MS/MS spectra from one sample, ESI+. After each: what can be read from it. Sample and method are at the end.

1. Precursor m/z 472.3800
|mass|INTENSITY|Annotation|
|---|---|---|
|81.0708|15|C6H9+|
|95.0862|48|C7H11+|
|107.0860|18|C8H11+|
|109.1019|38|C8H13+|
|121.1016|22|C9H13+|
|123.1176|39|C9H15+|
|135.1165|8|C10H15+|
|137.1325|20|C10H17+|
|147.1167|10|C11H15+|
|149.1328|23|C11H17+|
|161.1326|8|C12H17+|
|163.1482|18|C12H19+|
|175.1489|8|C13H19+|
|191.1792|8|C14H23+|
|205.1953|48|C15H25+|
|217.1952|8|C16H25+|
|367.3364|18|C27H43+ loss of C3H7NO3|
|409.3463|9|C29H45O+ loss of CH5NO2|
|426.3731|97|C29H48NO+ loss of CH2O2|
|427.3586|100|C29H47O2+ loss of CH3NO|
|454.3691|93|C30H48NO2+ loss of H2O|
|472.3795|70|C30H50NO3+ (precursor)|
Ion formula C30H50NO3+; adduct and structure open. Estimated probability 1.00. It comes off at 383 s.

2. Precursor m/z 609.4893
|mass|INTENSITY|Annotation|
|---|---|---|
|57.0708|2||
|69.0709|1||
|71.0864|2||
|81.0705|2||
|83.0864|1||
|111.0447|16|C6H7O2+|
|125.0604|2||
|135.0805|1||
|135.1172|2||
|145.1015|2||
|163.1117|3||
|165.0913|100|C10H13O2+|
|181.1222|14|C11H17O2+|
|203.1069|7|C13H15O2+|
|205.1232|2||
|217.1220|7|C14H17O2+|
|381.4667|1||
|385.2384|1||
|404.3351|2||
|427.3578|2||
|429.3721|3||
|609.4852|6|C40H65O4+ (precursor)|
Ion formula C40H65O4+; adduct and structure open. Estimated probability 0.92. It comes off at 462 s.

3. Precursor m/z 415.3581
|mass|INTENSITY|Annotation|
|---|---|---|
|57.0708|13|C4H9+|
|69.0708|5|C5H9+|
|71.0868|8||
|81.0708|29|C6H9+|
|83.0862|6|C6H11+|
|93.0705|4|C7H9+|
|95.0866|21|C7H11+|
|97.1017|10|C7H13+|
|105.0705|10|C8H9+|
|107.0862|5|C8H11+|
|109.1016|10|C8H13+|
|116.0535|5||
|119.0858|4|C9H11+|
|121.1020|5|C9H13+|
|133.1015|5|C10H13+|
|135.1170|4|C10H15+|
|137.1327|5|C10H17+|
|157.1020|10|C12H13+|
|175.1124|6|C12H15O+|
|379.3373|9|C28H43+ loss of 2 H2O|
|397.3474|27|C28H45O+ loss of H2O|
|415.3575|100|C28H47O2+ (precursor)|
Likely formula C28H46O2 ([M+H]+, ion C28H47O2+). Class: Steroids and steroid derivatives. Estimated probability 0.82. It comes off at 416 s.
Possible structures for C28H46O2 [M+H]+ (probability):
- 7-Ketocampesterol, CC(C)C(C)CCC(C)C1CCC2C3C(=O)C=C4CC(O)CCC4(C)C3CCC12C, p=12%
- CC(C)C(C)CCC(C)C1CCC2C3C(C=O)=C4CC(O)CCC4(C)C3CCC12C, p=10%
- 5a-Campestan-3,6-dion, CC(C)C(C)CCC(C)C1CCC2C3CC(=O)C4CC(=O)CCC4(C)C3CCC12C, p=4%
- CCC(CCCC1CCC2C3C(=O)C=C4CC(O)CCC4(C)C3CCC12C)C(C)C, p=4%
- CC(CCCC(C)(C)C)C1CCC2C3C(=O)C=C4CC(O)CCC4(C)C3CCC12C, p=3%
- something else, p=67%

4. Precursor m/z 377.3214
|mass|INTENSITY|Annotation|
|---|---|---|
|57.0707|4|C4H9+|
|69.0707|18|C5H9+|
|81.0705|5|C6H9+|
|83.0861|4|C6H11+|
|89.0603|4||
|90.9774|1||
|93.0703|4|C7H9+|
|95.0860|3|C7H11+|
|107.0859|5|C8H11+|
|121.1012|3|C9H13+|
|133.0860|2||
|135.1170|2||
|142.0776|1||
|149.1330|7|C11H17+|
|157.1014|48|C12H13+|
|159.1171|32|C12H15+|
|171.1169|9|C13H15+|
|173.1320|1||
|195.1227|5||
|197.1324|3|C15H17+ loss of C13H24|
|253.1948|4|C19H25+ loss of C9H16|
|377.3204|100|C28H41+ (precursor)|
Ion formula C28H41+; adduct and structure open. Estimated probability 0.99. It comes off at 354 s.
Possible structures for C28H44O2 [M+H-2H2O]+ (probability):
- CC1=C(C=CC2=CCCC3(C)C2CCC3C(C)C=CC(C)C(C)C)CC(O)CC1O, p=6%
- CC(C)C(C)C=CC(C)C1CCC2C3=C(CCC21C)C1(C)CCC(O)CC1(O)C=C3 (in silico), p=5%
- something else, p=89%

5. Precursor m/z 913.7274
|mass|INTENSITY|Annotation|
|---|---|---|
|95.0861|31|C7H11+|
|107.0860|16|C8H11+|
|109.1016|17|C8H13+|
|119.0858|14|C9H11+|
|121.1015|17|C9H13+|
|133.1010|12|C10H13+|
|135.1169|18|C10H15+|
|147.1165|10|C11H15+|
|149.1325|12|C11H17+|
|161.1325|12|C12H17+|
|163.1480|27|C12H19+|
|175.1485|13|C13H19+|
|177.1641|11|C13H21+|
|189.1638|28|C14H21+|
|191.1794|90|C14H23+|
|203.1794|72|C15H23+|
|205.1950|14|C15H25+|
|249.1847|12|C16H25O2+|
|393.3509|10|C29H45+|
|411.3622|64|C29H47O+|
|439.3572|100|C30H47O2+|
|457.3671|15|C30H49O3+|
Ion formula C60H97O6+; adduct and structure open. Estimated probability 0.96. It comes off at 337 s.

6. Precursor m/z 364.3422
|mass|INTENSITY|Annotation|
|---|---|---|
|50.9177|3||
|57.0709|27|C4H9+|
|71.0865|24|C5H11+|
|85.1018|16|C6H13+|
|89.0605|100||
|90.0742|3||
|113.1327|3||
|133.0867|22||
|151.0967|82|C6H15O4+|
|291.7523|4||
|297.2143|4||
|342.3798|4||
|347.3166|61|C20H43O4+ loss of NH3|
Likely formula C20H42O4 ([M+NH4]+, ion C20H46NO4+). Class: Organooxygen compounds. Estimated probability 0.96. It comes off at 367 s.
Possible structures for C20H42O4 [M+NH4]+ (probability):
- 2-[2-(2-tetradecoxyethoxy)ethoxy]ethanol, CCCCCCCCCCCCCCOCCOCCOCCO, p=50%
- something else, p=50%

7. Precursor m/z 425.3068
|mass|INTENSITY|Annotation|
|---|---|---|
|57.0709|6|C4H9+|
|69.0710|47|C5H9+|
|81.0709|19|C6H9+|
|83.0864|17|C6H11+|
|89.0606|5||
|90.9775|5||
|93.0705|4||
|95.0864|16|C7H11+|
|97.0657|10|C6H9O+|
|107.0860|5|C8H11+|
|121.1014|4|C9H13+|
|147.1173|5|C11H15+|
|171.0811|24|C12H11O+|
|173.0971|6|C12H13O+|
|184.0885|5||
|186.1046|100|C13H14O+•|
|189.0910|4|C12H13O2+|
|213.1278|28|C15H17O+|
|227.1081|6|C15H15O2+ loss of C13H26O|
|244.1474|4||
|408.3034|30|C28H40O2+•|
|425.3031|31|C28H41O3+ (precursor)|
Ion formula C28H41O3+; adduct and structure open. Estimated probability 1.00. It comes off at 372 s.

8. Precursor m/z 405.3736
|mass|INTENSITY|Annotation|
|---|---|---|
|57.0709|4|C4H9+|
|71.0864|5|C5H11+|
|93.0704|22|C7H9+|
|95.0862|22|C7H11+|
|111.0807|15|C7H11O+|
|139.0754|20|C8H11O2+|
|153.0915|6|C9H13O2+|
|164.1987|3||
|167.1068|11|C10H15O2+|
|181.1226|3|C11H17O2+|
|191.9860|3||
|274.9187|3||
|326.8010|3||
|405.3731|100|C27H49O2+ (precursor)|
Best ion formula, uncertain: C27H49O2+. Estimated probability 0.72. It comes off at 453 s.

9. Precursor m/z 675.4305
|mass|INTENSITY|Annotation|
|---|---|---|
|150.0527|6|C6H9NNaO2+|
|222.1124|1|C12H16NO3+|
|236.1257|7||
|277.1526|2||
|335.1927|2||
|377.2074|10||
|377.2507|2||
|476.2727|10|C23H39N3NaO6+ loss of C11H21NO2|
|515.1502|1||
|589.3530|8||
|603.3664|1||
|675.4300|100|C34H60N4NaO8+ (precursor)|
Likely formula C34H60N4O8 ([M+Na]+, ion C34H60N4NaO8+). Class: Peptidomimetics. Another ion of the same compound would help confirm this. Estimated probability 0.92. It comes off at 341 s.

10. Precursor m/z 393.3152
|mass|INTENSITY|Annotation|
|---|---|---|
|55.0549|2||
|57.0709|8|C4H9+|
|69.0707|45|C5H9+|
|81.0704|5|C6H9+|
|83.0862|9|C6H11+|
|95.0858|5|C7H11+|
|97.0651|3|C6H9O+|
|107.0855|3|C8H11+|
|109.1012|6|C8H13+|
|121.1013|2||
|171.1169|2||
|183.1168|3|C14H15+|
|197.1325|2||
|211.1482|4|C16H19+ loss of C12H22O|
|214.1353|2||
|224.1557|3||
|227.1422|2||
|241.1581|3|C17H21O+ loss of C11H20|
|253.1582|16|C18H21O+ loss of C10H20|
|267.1761|5|C19H23O+ loss of C9H18|
|268.1819|60|C19H24O+•|
|393.3148|100|C28H41O+ (precursor)|
Ion formula C28H41O+; adduct and structure open. Estimated probability 0.95. It comes off at 441 s.

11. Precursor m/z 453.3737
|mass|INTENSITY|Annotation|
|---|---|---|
|52.9267|5||
|81.0708|70|C6H9+|
|89.0605|40||
|95.0864|100|C7H11+|
|107.0866|11|C8H11+|
|109.1017|35|C8H13+|
|123.1173|30|C9H15+|
|133.0863|12||
|137.1328|91|C10H17+|
|149.1333|11|C11H17+|
|239.1487|10||
|240.1516|12|C17H20O+•|
|257.2273|8|C19H29+ loss of C12H20O2|
|407.3677|10|C30H47+ loss of CH2O2|
|453.3753|47|C31H49O2+ (precursor)|
Ion formula C31H49O2+; adduct and structure open. Estimated probability 0.96. It comes off at 389 s.

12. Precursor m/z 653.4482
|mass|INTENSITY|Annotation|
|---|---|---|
|58.0659|1||
|72.0816|10|C4H10N+|
|86.0971|23|C5H12N+|
|100.1126|100|C6H14N+|
|140.1431|2||
|146.1179|3||
|154.1227|1||
|168.1394|1||
|186.1498|3||
|200.1648|3||
|228.1592|12|C12H22NO3+|
|299.2326|20|C16H31N2O3+|
|313.2490|1||
|327.2280|14|C17H31N2O4+|
|341.2440|1||
|440.3102|5||
|458.3229|7|C23H44N3O6+ loss of C11H17NO2|
|540.3646|2||
|625.4528|17|C33H61N4O7+ loss of CO|
|653.4488|53|C34H61N4O8+ (precursor)|
Likely formula C34H60N4O8 ([M+H]+, ion C34H61N4O8+). Class: Peptidomimetics. Estimated probability 1.00. It comes off at 340 s.
Possible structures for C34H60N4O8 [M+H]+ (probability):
- CC(C)CC1NC(=O)C(C(C)C)NC(=O)C(C(C)C)OC(=O)C(CC(C)C)N(C)C(=O)C(C(C)C)NC(=O)C(CC(C)C)OC1=O, p=10%
- Sporidesmolide II, CCC(C)C1N=C(O)C(C(C)C)OC(=O)C(CC(C)C)N(C)C(=O)C(C(C)C)N=C(O)C(C(C)C)OC(=O)C(CC(C)C)N=C1O, p=8%
- something else, p=82%

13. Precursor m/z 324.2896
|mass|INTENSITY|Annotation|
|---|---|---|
|55.0550|9|C4H7+|
|57.0709|11|C4H9+|
|69.0707|24|C5H9+|
|71.0863|10|C5H11+|
|81.0706|21|C6H9+|
|83.0863|22|C6H11+|
|95.0861|17|C7H11+|
|97.1018|11|C7H13+|
|107.0860|19|C8H11+|
|109.1017|12|C8H13+|
|111.0444|100|C6H7O2+|
|121.1013|15|C9H13+|
|135.1167|9|C10H15+ loss of C10H23NO2|
|167.1068|15|C10H15O2+ loss of C10H23N|
|181.1217|12||
|195.1381|11|C12H19O2+ loss of C8H19N|
|209.1537|11|C13H21O2+ loss of C7H17N|
|223.1690|15|C14H23O2+ loss of C6H15N|
|237.1847|19|C15H25O2+ loss of C5H13N|
|251.2002|15|C16H27O2+ loss of C4H11N|
|307.2634|16|C20H35O2+ loss of NH3|
|324.2894|68|C20H38NO2+ (precursor)|
Ion formula C20H38NO2+; adduct and structure open. Estimated probability 1.00. It comes off at 337 s.

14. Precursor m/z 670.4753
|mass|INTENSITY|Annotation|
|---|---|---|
|69.0707|1||
|72.0815|9|C4H10N+|
|83.0497|1||
|86.0971|25|C5H12N+|
|100.1126|100|C6H14N+|
|121.9220|1||
|140.1435|1||
|146.1178|2||
|172.8595|1||
|186.1484|2||
|228.1596|13|C12H22NO3+|
|285.2167|1||
|299.2324|18||
|313.2480|6||
|327.2281|13|C17H31N2O4+|
|341.2436|6|C18H33N2O4+|
|409.2719|1||
|458.3211|5|C18H44N5O8+|
|623.5694|1||
|625.4540|15|C33H61N4O7+ loss of CH3NO|
|633.0388|1||
|653.4481|81|C34H61N4O8+ loss of NH3|
Likely formula C34H60N4O8 ([M+NH4]+, ion C34H64N5O8+). Class: Peptidomimetics. Estimated probability 0.97. It comes off at 339 s.

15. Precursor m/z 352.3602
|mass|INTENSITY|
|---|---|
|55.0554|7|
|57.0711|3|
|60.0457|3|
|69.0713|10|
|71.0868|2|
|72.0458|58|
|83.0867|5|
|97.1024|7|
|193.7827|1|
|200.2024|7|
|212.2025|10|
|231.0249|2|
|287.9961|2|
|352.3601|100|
Unknown. It comes off at 431 s.

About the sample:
Sample origin: Ocimum tenuiflorum
Mass spectrometer: Q Exactive
Sample: method: Q Exactive, reverse phase C18, ESI positive; extract: ethyl acetate (100%); material: leaves
Data set: sdiv ecometabolomics toydataset
Repository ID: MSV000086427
